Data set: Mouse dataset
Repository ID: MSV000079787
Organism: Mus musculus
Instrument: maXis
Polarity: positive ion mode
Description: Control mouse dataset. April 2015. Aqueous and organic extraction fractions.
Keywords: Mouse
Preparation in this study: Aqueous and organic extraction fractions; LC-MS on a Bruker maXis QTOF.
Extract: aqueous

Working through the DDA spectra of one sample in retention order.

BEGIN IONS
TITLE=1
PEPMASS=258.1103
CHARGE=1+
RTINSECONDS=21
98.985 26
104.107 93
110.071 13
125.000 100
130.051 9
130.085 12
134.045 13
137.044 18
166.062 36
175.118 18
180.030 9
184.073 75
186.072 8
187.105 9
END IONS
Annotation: Ion formula C8H21NO6P+; adduct and structure open. Confidence 1.00.
Peak assignments: m/z 184.073 C5H15NO4P+ (C3H6O2 lost); m/z 166.062 C5H13NO3P+ (C3H8O3 lost); m/z 130.085 C6H12NO2+; m/z 130.051 C5H8NO3+; m/z 125.000 C2H6O4P+; m/z 104.107 C5H14NO+; m/z 98.985 H4O4P+

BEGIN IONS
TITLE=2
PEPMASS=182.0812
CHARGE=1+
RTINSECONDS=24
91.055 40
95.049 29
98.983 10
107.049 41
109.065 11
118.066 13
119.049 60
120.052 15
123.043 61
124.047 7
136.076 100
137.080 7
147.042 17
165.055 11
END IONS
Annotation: Formula C9H11NO3, ion [M+H]+. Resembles Tyrosine (NC(Cc1ccc(O)cc1)C(=O)O) but not peak for peak; possibly an isomer. (Carboxylic acids and derivatives).
Peak assignments: m/z 165.055 C9H9O3+ (NH3 lost); m/z 136.076 C8H10NO+ (CH2O2 lost); m/z 123.043 C7H7O2+ (C2H5NO lost); m/z 119.049 C8H7O+ (CH5NO2 lost); m/z 109.065 C7H9O+ (C2H3NO2 lost); m/z 107.049 C7H7O+ (C2H5NO2 lost); m/z 95.049 C6H7O+ (C3H5NO2 lost); m/z 91.055 C7H7+ (C2H5NO3 lost)

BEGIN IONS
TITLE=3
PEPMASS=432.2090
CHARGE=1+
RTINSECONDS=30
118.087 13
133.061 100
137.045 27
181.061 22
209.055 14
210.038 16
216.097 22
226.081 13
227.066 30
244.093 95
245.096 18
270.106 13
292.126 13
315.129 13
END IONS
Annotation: Ion C17H30N5O8+, likely [M+H]+ of C17H29N5O8; structure open. Confidence 0.94.
Peak assignments: m/z 315.129 C12H19N4O6+; m/z 292.126 C9H18N5O6+; m/z 270.106 C6H16N5O7+; m/z 244.093 C9H14N3O5+; m/z 227.066 C9H11N2O5+; m/z 226.081 C9H12N3O4+; m/z 216.097 C8H14N3O4+; m/z 209.055 C9H9N2O4+; m/z 181.061 C8H9N2O3+; m/z 133.061 C4H9N2O3+; m/z 118.087 C5H12NO2+
Ranked candidates for C17H29N5O8 [M+H]+: CC(NC(=O)C(CCC(N)=O)NC(=O)C(N)CC(=O)O)C(=O)NC(C(=O)O)C(C)C (in silico), p=0.17; other, p=0.83

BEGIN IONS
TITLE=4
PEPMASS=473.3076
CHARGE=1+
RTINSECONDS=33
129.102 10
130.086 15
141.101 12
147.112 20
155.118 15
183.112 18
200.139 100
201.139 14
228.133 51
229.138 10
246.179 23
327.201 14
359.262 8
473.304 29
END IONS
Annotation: Ion C21H41N6O6+, likely [M+H]+ of C21H40N6O6; structure open. Class: Polypeptides. Confidence 0.98.
Peak assignments: m/z 473.304 precursor; m/z 228.133 C10H18N3O3+; m/z 200.139 C9H18N3O2+; m/z 183.112 C9H15N2O2+; m/z 155.118 C8H15N2O+; m/z 147.112 C6H15N2O2+; m/z 141.101 C7H13N2O+; m/z 130.086 C6H12NO2+
Ranked candidates for C21H40N6O6 [M+H]+: CC(C)CC(NC(=O)C(N)CC(N)=O)C(=O)NC(C(=O)NC(CCCCN)C(=O)O)C(C)C (in silico), p=0.08; CCC(C)C(NC(=O)C(N)CC(N)=O)C(=O)NC(C(=O)NC(CCCCN)C(=O)O)C(C)C (in silico), p=0.06; other, p=0.86

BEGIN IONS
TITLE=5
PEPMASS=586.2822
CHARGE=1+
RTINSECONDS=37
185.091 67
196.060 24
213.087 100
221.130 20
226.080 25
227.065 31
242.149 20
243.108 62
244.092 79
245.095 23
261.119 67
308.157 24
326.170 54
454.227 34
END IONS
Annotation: Ion C24H40N7O10+, likely [M+H]+ of C24H39N7O10; structure open. Class: Polypeptides. Confidence 0.96.
Peak assignments: m/z 308.157 C10H22N5O6+; m/z 261.119 C9H17N4O5+; m/z 242.149 C11H20N3O3+; m/z 221.130 C12H17N2O2+; m/z 185.091 C8H13N2O3+
Ranked candidates for C24H39N7O10 [M+H]+: CC(C)CC(NC(=O)C1CCCN1C(=O)C(N)CC(=O)O)C(=O)NC(CCC(N)=O)C(=O)NC(CC(N)=O)C(=O)O (in silico), p=0.12; other, p=0.88

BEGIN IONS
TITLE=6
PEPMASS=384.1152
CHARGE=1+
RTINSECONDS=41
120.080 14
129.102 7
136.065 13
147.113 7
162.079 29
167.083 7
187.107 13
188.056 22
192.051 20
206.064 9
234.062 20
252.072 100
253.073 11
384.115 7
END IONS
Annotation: Formula C14H17N5O8, ion [M+H]+. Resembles S-N6-succinyladenosine (C(=O)(O)C(CC(=O)O)Nc1ncnc2c1ncn2C1OC(CO)C(O)C1O) but not peak for peak; possibly an isomer. Compound class: Nucleosides, nucleotides, and analogues / Purine nucleosides.
Peak assignments: m/z 384.115 precursor; m/z 252.072 C9H10N5O4+

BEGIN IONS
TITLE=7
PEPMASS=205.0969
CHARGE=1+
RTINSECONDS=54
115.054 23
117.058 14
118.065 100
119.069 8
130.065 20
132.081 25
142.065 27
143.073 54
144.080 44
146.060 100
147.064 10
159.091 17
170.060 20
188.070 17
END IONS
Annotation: C11H12N2O2, seen as [M+H]+. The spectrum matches Tryptophan, NC(Cc1c[nH]c2ccccc12)C(=O)O (MSI level 2). Belongs to Indoles and derivatives.
Peak assignments: m/z 188.070 C11H10NO2+ (NH3 lost); m/z 170.060 C11H8NO+ (H2O + NH3 lost); m/z 159.091 C10H11N2+ tryptophan immonium; m/z 146.060 C9H8NO+ (C2H5NO lost); m/z 144.080 C10H10N+ (CH3NO2 lost); m/z 142.065 C10H8N+ (CH5NO2 lost); m/z 132.081 C9H10N+ from *Cc1c[nH]c2ccccc12; m/z 130.065 C9H8N+ indolylmethyl (quinolinium); m/z 118.065 C8H8N+ from *c1c[nH]c2ccccc12; m/z 115.054 C9H7+ (C2H6N2O2 lost)

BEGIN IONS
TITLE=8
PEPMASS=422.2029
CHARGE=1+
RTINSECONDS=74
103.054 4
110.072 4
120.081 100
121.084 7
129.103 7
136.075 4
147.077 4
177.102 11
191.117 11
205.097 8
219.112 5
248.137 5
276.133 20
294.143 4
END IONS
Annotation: Ion C19H28N5O6+, likely [M+H]+ of C19H27N5O6; structure open. Class: Polypeptides. Confidence 0.93.
Peak assignments: m/z 276.133 C14H18N3O3+; m/z 219.112 C12H15N2O2+; m/z 205.097 C11H13N2O2+; m/z 191.117 C11H15N2O+; m/z 177.102 C10H13N2O+; m/z 136.075 C8H10NO+; m/z 110.072 C5H8N3+; m/z 103.054 C8H7+

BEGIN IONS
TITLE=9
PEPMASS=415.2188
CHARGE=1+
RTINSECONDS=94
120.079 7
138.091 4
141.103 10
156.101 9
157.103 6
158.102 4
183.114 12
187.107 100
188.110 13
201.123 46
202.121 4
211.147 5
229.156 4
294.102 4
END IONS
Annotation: Ion C18H31N4O7+, likely [M+H]+ of C18H30N4O7; structure open. Class: Polypeptides. Confidence 0.93.
Peak assignments: m/z 229.156 C11H21N2O3+; m/z 211.147 C16H19+; m/z 201.123 C9H17N2O3+; m/z 187.107 C8H15N2O3+; m/z 183.114 C9H15N2O2+; m/z 141.103 C7H13N2O+
Ranked candidates for C18H30N4O7 [M+H]+: CCC(C)C(NC(=O)C(N)CC(=O)O)C(=O)N1CCCC1C(=O)NC(C)C(=O)O (in silico), p=0.08; CC(C)CC(NC(=O)C(N)CC(=O)O)C(=O)N1CCCC1C(=O)NC(C)C(=O)O (in silico), p=0.04; other, p=0.88

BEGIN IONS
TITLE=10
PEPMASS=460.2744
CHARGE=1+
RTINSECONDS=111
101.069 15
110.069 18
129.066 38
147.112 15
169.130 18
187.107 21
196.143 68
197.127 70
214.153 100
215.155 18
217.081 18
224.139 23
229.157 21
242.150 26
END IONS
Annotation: Ion C20H38N5O7+, likely [M+H]+ of C20H37N5O7; structure open. Confidence 0.90.
Peak assignments: m/z 242.150 C11H20N3O3+; m/z 224.139 C11H18N3O2+; m/z 217.081 C8H13N2O5+; m/z 214.153 C10H20N3O2+; m/z 197.127 C10H17N2O2+; m/z 196.143 C10H18N3O+; m/z 187.107 C8H15N2O3+; m/z 129.066 C5H9N2O2+

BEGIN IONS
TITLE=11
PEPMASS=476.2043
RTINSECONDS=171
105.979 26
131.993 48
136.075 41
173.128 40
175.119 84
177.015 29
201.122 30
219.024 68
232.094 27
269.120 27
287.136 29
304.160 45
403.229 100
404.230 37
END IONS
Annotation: No confident match or formula.

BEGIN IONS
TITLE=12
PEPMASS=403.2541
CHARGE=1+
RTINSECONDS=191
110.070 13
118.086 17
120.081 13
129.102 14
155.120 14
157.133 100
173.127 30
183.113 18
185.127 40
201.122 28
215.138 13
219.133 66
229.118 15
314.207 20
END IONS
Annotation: Ion C18H35N4O6+, likely [M+H]+ of C18H34N4O6; structure open. Class: Polypeptides. Confidence 0.97.
Peak assignments: m/z 314.207 C15H28N3O4+ (C3H7NO2 lost); m/z 229.118 C10H17N2O4+; m/z 219.133 C9H19N2O4+; m/z 215.138 C10H19N2O3+; m/z 201.122 C9H17N2O3+; m/z 183.113 C9H15N2O2+; m/z 173.127 C8H17N2O2+; m/z 157.133 C8H17N2O+; m/z 118.086 C5H12NO2+; m/z 110.070 C5H8N3+
Ranked candidates for C18H34N4O6 [M+H]+: CC(C)CC(NC(=O)C(C)N)C(=O)NC(C(=O)NC(C(=O)O)C(C)C)C(C)O (in silico), p=0.08; CCC(C)C(NC(=O)C(C)N)C(=O)NC(C(=O)NC(C(=O)O)C(C)C)C(C)O (in silico), p=0.04; other, p=0.88

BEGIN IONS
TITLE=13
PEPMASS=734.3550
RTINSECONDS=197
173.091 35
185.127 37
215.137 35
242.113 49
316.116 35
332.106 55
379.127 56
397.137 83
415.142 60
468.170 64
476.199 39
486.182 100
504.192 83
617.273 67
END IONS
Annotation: Not annotated.

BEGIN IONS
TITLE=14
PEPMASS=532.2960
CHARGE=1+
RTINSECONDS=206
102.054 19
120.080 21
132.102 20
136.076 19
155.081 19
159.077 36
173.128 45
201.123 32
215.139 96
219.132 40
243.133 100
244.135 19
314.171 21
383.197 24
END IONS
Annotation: Ion C23H42N5O9+, likely [M+H]+ of C23H41N5O9; structure open. Class: Carboxylic acids and derivatives. Confidence 0.97.
Peak assignments: m/z 383.197 C22H27N2O4+; m/z 314.171 C14H24N3O5+; m/z 243.133 C11H19N2O4+; m/z 215.139 C10H19N2O3+; m/z 201.123 C9H17N2O3+; m/z 173.128 C8H17N2O2+; m/z 159.077 C6H11N2O3+; m/z 155.081 C7H11N2O2+; m/z 136.076 C8H10NO+; m/z 132.102 C6H14NO2+
Ranked candidates for C23H41N5O9 [M+H]+: CCC(C)C(N)C(=O)NC(CCC(=O)O)C(=O)NC(C)C(=O)NC(CO)C(=O)NC(CC(C)C)C(=O)O (in silico), p=0.08; CCC(C)C(N)C(=O)NC(CCC(=O)O)C(=O)NC(C)C(=O)NC(CO)C(=O)NC(C(=O)O)C(C)CC (in silico), p=0.04; other, p=0.88

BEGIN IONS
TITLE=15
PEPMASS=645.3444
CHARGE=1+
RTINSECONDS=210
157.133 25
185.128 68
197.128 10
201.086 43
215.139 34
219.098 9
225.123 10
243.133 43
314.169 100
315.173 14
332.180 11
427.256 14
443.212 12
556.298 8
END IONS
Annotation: Ion C28H49N6O11+, likely [M+H]+ of C28H48N6O11; structure open. Confidence 0.93.
Peak assignments: m/z 556.298 C25H42N5O9+ (C3H7NO2 lost); m/z 225.123 C11H17N2O3+; m/z 215.139 C10H19N2O3+; m/z 201.086 C8H13N2O4+; m/z 197.128 C10H17N2O2+; m/z 185.128 C9H17N2O2+; m/z 157.133 C8H17N2O+

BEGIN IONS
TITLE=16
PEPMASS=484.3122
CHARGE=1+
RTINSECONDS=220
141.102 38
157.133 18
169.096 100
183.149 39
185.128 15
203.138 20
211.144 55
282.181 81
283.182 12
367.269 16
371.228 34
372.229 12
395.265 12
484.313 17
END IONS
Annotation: Ion C23H42N5O6+, likely [M+H]+ of C23H41N5O6; structure open. Class: Polypeptides. Confidence 0.97.
Peak assignments: m/z 484.313 precursor; m/z 395.265 C20H35N4O4+ (C3H7NO2 lost); m/z 371.228 C17H31N4O5+; m/z 367.269 C19H35N4O3+; m/z 282.181 C14H24N3O3+; m/z 211.144 C11H19N2O2+; m/z 203.138 C9H19N2O3+; m/z 185.128 C9H17N2O2+; m/z 183.149 C10H19N2O+; m/z 169.096 C8H13N2O2+; m/z 157.133 C8H17N2O+; m/z 141.102 C7H13N2O+

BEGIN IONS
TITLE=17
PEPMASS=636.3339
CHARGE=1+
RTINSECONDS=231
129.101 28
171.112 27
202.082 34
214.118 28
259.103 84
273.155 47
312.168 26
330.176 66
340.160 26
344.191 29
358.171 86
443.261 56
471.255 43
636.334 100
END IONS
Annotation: Ion C29H46N7O9+, likely [M+H]+ of C29H45N7O9; structure open. Class: Polypeptides. Confidence 0.91.
Peak assignments: m/z 636.334 precursor; m/z 273.155 C11H21N4O4+; m/z 214.118 C9H16N3O3+; m/z 171.112 C8H15N2O2+

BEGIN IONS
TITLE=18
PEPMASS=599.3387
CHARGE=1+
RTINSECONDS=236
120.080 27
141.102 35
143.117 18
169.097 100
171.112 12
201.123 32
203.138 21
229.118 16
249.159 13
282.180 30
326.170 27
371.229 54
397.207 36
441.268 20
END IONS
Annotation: Ion C27H47N6O9+, likely [M+H]+ of C27H46N6O9; structure open. Class: Polypeptides. Confidence 0.92.
Peak assignments: m/z 326.170 C15H24N3O5+; m/z 282.180 C14H24N3O3+; m/z 249.159 C14H21N2O2+; m/z 203.138 C9H19N2O3+; m/z 201.123 C9H17N2O3+; m/z 169.097 C8H13N2O2+; m/z 143.117 C7H15N2O+; m/z 141.102 C7H13N2O+

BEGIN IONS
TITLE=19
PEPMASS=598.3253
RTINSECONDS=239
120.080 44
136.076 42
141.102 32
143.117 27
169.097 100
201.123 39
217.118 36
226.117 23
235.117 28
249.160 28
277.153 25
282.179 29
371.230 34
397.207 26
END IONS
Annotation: Unassigned.

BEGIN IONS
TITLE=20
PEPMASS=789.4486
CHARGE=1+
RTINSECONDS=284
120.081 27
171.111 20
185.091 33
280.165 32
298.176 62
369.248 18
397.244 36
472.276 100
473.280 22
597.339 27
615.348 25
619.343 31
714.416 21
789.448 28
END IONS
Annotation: Ion C38H61N8O10+, likely [M+H]+ of C38H60N8O10; structure open. Class: Polypeptides. Confidence 0.96.
Peak assignments: m/z 789.448 precursor; m/z 714.416 C36H56N7O8+ (C2H5NO2 lost); m/z 280.165 C14H22N3O3+

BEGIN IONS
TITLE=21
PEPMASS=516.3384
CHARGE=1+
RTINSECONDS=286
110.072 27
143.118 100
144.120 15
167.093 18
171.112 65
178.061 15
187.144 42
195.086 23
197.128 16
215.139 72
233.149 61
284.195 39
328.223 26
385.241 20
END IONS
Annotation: Ion C24H46N5O7+, likely [M+H]+ of C24H45N5O7; structure open. Class: Carboxylic acids and derivatives. Confidence 0.94.
Peak assignments: m/z 385.241 C18H33N4O5+; m/z 328.223 C16H30N3O4+; m/z 233.149 C10H21N2O4+; m/z 215.139 C10H19N2O3+; m/z 197.128 C10H17N2O2+; m/z 187.144 C9H19N2O2+; m/z 178.061 C8H8N3O2+; m/z 171.112 C8H15N2O2+; m/z 167.093 C7H11N4O+; m/z 143.118 C7H15N2O+; m/z 110.072 C5H8N3+

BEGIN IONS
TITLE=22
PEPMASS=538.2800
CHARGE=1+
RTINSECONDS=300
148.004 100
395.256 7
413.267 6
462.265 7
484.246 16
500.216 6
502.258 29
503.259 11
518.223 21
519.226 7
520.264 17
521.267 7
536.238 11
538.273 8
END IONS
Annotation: Ion formula C26H45NNaO7S+; adduct and structure open. Class: Steroids and steroid derivatives. Confidence 1.00.

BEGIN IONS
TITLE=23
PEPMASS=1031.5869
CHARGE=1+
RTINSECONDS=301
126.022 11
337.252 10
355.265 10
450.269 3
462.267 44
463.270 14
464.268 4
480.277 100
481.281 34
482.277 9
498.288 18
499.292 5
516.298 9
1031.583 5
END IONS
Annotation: Ion formula C52H91N2O14S2+; adduct and structure open. Class: Steroids and steroid derivatives. Confidence 1.00.
Peak assignments: m/z 1031.583 precursor; m/z 126.022 C2H8NO3S+
Ranked candidates for C26H45NO7S [2M+H]+: taurohyocholic acid, CC(CCC(=O)NCCS(=O)(=O)O)C1CCC2C3C(O)C(O)C4CC(O)CCC4(C)C3CCC12C, p=0.30; other, p=0.70

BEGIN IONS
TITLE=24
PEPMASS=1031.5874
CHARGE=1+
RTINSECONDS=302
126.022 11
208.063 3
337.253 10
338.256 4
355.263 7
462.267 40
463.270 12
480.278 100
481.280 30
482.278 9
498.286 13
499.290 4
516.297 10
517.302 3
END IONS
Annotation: Ion formula C52H91N2O14S2+; adduct and structure open. Class: Steroids and steroid derivatives. Confidence 1.00.
Peak assignments: m/z 126.022 C2H8NO3S+
Ranked candidates for C26H45NO7S [2M+H]+: taurohyocholic acid, CC(CCC(=O)NCCS(=O)(=O)O)C1CCC2C3C(O)C(O)C4CC(O)CCC4(C)C3CCC12C, p=0.30; other, p=0.70

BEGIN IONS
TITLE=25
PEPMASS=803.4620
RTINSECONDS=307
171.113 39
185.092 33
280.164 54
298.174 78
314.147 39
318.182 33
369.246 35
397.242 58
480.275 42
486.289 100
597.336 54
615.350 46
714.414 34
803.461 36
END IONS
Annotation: No confident match or formula.

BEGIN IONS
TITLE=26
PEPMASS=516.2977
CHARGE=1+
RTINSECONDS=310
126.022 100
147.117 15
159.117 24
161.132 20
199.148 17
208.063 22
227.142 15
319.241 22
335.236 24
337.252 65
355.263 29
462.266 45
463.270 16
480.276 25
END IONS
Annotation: Ion C26H46NO7S+, likely [M+H]+ of C26H45NO7S; structure open. Class: Steroids and steroid derivatives. Confidence 0.97.
Peak assignments: m/z 480.276 C26H42NO5S+ (2 H2O lost); m/z 462.266 C26H40NO4S+ (3 H2O lost); m/z 355.263 C24H35O2+; m/z 337.252 C24H33O+; m/z 335.236 C24H31O+; m/z 319.241 C24H31+; m/z 227.142 C16H19O+; m/z 208.063 C7H14NO4S+; m/z 199.148 C15H19+; m/z 161.132 C12H17+; m/z 159.117 C12H15+; m/z 147.117 C11H15+; m/z 126.022 C2H8NO3S+
Ranked candidates for C26H45NO7S [M+H]+: taurohyocholic acid, CC(CCC(=O)NCCS(=O)(=O)O)C1CCC2C3C(O)C(O)C4CC(O)CCC4(C)C3CCC12C, p=0.30; CC(CCC(=O)NCCS(=O)(=O)O)C1CCC2C3(O)CCC4CC(O)CCC4(C)C3CC(O)C12C, p=0.05; CC(CCC(=O)NCCS(=O)(=O)O)C1CCC2C3CC(O)C4CC(O)CCC4(C)C3CC(O)C12C, p=0.03; other, p=0.62

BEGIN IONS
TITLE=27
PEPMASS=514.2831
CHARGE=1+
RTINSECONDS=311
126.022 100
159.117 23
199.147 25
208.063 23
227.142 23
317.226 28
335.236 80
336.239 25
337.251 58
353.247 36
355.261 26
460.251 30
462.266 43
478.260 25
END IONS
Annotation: Ion formula C26H44NO7S+; adduct and structure open. Class: Steroids and steroid derivatives. Confidence 1.00.
Peak assignments: m/z 478.260 C26H40NO5S+ (2 H2O lost); m/z 460.251 C26H38NO4S+ (3 H2O lost); m/z 355.261 C24H35O2+; m/z 353.247 C24H33O2+; m/z 337.251 C24H33O+; m/z 335.236 C24H31O+; m/z 317.226 C24H29+; m/z 227.142 C16H19O+; m/z 208.063 C7H14NO4S+; m/z 199.147 C15H19+; m/z 159.117 C12H15+; m/z 126.022 C2H8NO3S+

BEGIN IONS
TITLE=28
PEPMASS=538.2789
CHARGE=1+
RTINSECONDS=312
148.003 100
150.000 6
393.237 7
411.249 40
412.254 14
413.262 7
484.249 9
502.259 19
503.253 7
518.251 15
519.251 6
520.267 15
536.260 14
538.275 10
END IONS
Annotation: Ion formula C26H45NNaO7S+; adduct and structure open. Class: Steroids and steroid derivatives. Confidence 0.97.
Peak assignments: m/z 538.275 precursor; m/z 520.267 C26H43NNaO6S+ (H2O lost)

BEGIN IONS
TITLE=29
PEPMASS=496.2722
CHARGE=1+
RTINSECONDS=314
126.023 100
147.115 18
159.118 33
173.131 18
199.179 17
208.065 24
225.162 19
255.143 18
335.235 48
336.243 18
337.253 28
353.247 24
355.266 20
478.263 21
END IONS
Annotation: Ion formula C26H42NO6S+; adduct and structure open. Class: Steroids and steroid derivatives. Confidence 0.97.
Peak assignments: m/z 478.263 C26H40NO5S+ (H2O lost); m/z 353.247 C24H33O2+; m/z 335.235 C24H31O+; m/z 255.143 C14H23O2S+; m/z 225.162 C17H21+; m/z 208.065 C7H14NO4S+; m/z 173.131 C13H17+; m/z 159.118 C12H15+; m/z 147.115 C11H15+; m/z 126.023 C2H8NO3S+

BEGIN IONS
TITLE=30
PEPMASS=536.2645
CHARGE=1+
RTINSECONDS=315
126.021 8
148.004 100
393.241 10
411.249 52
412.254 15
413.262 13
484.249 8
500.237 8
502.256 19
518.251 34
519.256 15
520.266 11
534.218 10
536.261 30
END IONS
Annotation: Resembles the [M+Na]+ spectrum of taurohyocholic acid (CC(CCC(=O)NCCS(=O)(=O)O)C1CCC2C3C(O)C(O)C4CC(O)CCC4(C)C3CCC12C, m/z 538.2809); the precursor differs by -H2. So [M+Na]+ of C26H43NO7S. Treat the relationship as a lead only.
Peak assignments: m/z 536.261 precursor; m/z 518.251 C26H41NNaO6S+ (H2O lost); m/z 413.262 C24H38NaO4+; m/z 411.249 C24H36NaO4+; m/z 126.021 C2H8NO3S+

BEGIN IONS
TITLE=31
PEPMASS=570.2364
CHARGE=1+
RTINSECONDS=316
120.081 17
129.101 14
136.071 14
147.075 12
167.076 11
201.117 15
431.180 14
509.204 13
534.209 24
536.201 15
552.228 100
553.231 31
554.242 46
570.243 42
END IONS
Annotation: C26H30F2N9O4+ fits the precursor and fragments; [M+H]+ of C26H29F2N9O4. Structure not assigned.
Peak assignments: m/z 570.243 precursor; m/z 552.228 C26H28F2N9O3+ (H2O lost); m/z 536.201 C25H24F2N9O3+ (CH6O lost); m/z 509.204 C24H26FN8O4+ (C2H4FN lost); m/z 201.117 C5H15F2N4O2+; m/z 136.071 C3H10N3O3+

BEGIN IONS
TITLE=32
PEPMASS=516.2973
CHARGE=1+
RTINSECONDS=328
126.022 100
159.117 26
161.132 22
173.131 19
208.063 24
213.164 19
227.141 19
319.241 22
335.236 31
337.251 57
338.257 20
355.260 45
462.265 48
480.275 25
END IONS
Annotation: Ion C26H46NO7S+, likely [M+H]+ of C26H45NO7S; structure open. Class: Steroids and steroid derivatives. Confidence 0.96.
Peak assignments: m/z 480.275 C26H42NO5S+ (2 H2O lost); m/z 462.265 C26H40NO4S+ (3 H2O lost); m/z 355.260 C24H35O2+; m/z 337.251 C24H33O+; m/z 335.236 C24H31O+; m/z 319.241 C24H31+; m/z 213.164 C16H21+; m/z 208.063 C7H14NO4S+; m/z 173.131 C13H17+; m/z 161.132 C12H17+; m/z 159.117 C12H15+; m/z 126.022 C2H8NO3S+
Ranked candidates for C26H45NO7S [M+H]+: taurohyocholic acid, CC(CCC(=O)NCCS(=O)(=O)O)C1CCC2C3C(O)C(O)C4CC(O)CCC4(C)C3CCC12C, p=0.30; CC(CCC(=O)NCCS(=O)(=O)O)C1CCC2C3(O)CCC4CC(O)CCC4(C)C3CC(O)C12C, p=0.05; CC(CCC(=O)NCCS(=O)(=O)O)C1CCC2C3CC(O)C4CC(O)CCC4(C)C3CC(O)C12C, p=0.03; other, p=0.62

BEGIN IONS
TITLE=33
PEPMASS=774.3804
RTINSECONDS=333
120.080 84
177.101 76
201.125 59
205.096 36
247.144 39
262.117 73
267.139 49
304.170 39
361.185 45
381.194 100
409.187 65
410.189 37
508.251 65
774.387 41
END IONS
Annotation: No annotation.
